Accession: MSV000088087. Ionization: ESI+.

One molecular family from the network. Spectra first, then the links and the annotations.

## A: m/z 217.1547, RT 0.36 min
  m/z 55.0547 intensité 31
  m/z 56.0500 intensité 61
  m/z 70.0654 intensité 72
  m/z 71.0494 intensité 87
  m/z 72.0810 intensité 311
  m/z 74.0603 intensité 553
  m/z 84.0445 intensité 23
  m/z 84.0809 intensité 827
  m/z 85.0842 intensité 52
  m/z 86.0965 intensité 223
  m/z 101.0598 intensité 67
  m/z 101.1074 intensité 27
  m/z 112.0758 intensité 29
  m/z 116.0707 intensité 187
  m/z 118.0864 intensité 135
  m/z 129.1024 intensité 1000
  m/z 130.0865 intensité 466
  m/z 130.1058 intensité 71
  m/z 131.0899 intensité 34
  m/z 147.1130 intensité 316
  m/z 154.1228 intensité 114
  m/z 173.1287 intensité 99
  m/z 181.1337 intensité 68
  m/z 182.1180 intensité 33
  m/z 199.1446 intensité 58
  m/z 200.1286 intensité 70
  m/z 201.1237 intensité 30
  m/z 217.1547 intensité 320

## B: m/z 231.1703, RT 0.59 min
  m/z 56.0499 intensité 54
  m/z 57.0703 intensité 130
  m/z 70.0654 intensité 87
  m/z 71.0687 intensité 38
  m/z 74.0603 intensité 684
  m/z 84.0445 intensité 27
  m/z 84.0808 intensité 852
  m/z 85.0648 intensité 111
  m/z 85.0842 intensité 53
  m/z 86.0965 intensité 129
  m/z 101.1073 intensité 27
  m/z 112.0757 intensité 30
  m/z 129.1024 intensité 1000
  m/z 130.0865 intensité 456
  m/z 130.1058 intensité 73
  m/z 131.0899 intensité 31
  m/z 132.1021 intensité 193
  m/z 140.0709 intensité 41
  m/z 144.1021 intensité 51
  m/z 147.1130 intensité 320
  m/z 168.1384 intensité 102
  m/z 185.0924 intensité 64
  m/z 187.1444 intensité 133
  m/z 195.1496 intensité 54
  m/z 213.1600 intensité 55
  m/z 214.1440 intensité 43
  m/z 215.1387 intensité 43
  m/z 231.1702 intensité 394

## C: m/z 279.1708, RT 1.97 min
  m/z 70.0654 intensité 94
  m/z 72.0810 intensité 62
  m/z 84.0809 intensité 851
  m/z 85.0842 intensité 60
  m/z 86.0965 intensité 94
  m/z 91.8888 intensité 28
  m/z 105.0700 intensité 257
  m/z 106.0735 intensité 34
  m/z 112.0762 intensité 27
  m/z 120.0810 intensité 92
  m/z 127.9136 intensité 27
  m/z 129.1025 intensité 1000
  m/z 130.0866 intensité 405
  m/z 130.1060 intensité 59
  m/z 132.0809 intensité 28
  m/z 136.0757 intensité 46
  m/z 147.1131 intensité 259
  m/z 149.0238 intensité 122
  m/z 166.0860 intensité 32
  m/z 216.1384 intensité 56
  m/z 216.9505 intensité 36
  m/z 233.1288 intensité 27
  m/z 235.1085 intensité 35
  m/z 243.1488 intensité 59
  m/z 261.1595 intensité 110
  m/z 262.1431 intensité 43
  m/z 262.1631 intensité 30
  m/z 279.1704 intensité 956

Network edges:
B - A: 14.0156 (+CH2)
C - A: 62.0161 (+C5H2)

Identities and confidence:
A: Formula C10H20N2O3, ion [M+H]+. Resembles Lys-C4:0 (CCCC(=O)NC(CCCCN)C(=O)O) but not peak for peak; possibly an isomer. The spectrum does not separate it from C4:0 N-Acyl Lysine (CCCC(=O)NCCCCC(N)C(=O)O).
B: C11H23N2O3+; most likely C11H22N2O3 as [M+H]+. No structure assigned. Likely class: Carboxylic acids and derivatives.
C: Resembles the [M+H]+ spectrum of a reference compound (NCCCCC(NC(=O)Cc1ccccc1)C(=O)O, m/z 265.1547); the precursor differs by +CH2. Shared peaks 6, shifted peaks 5. Ion C15H23N2O3+, neutral C15H22N2O3. Most simply one more CH2 (methylated form or homolog), position undetermined. The formula is firmer than the structure.
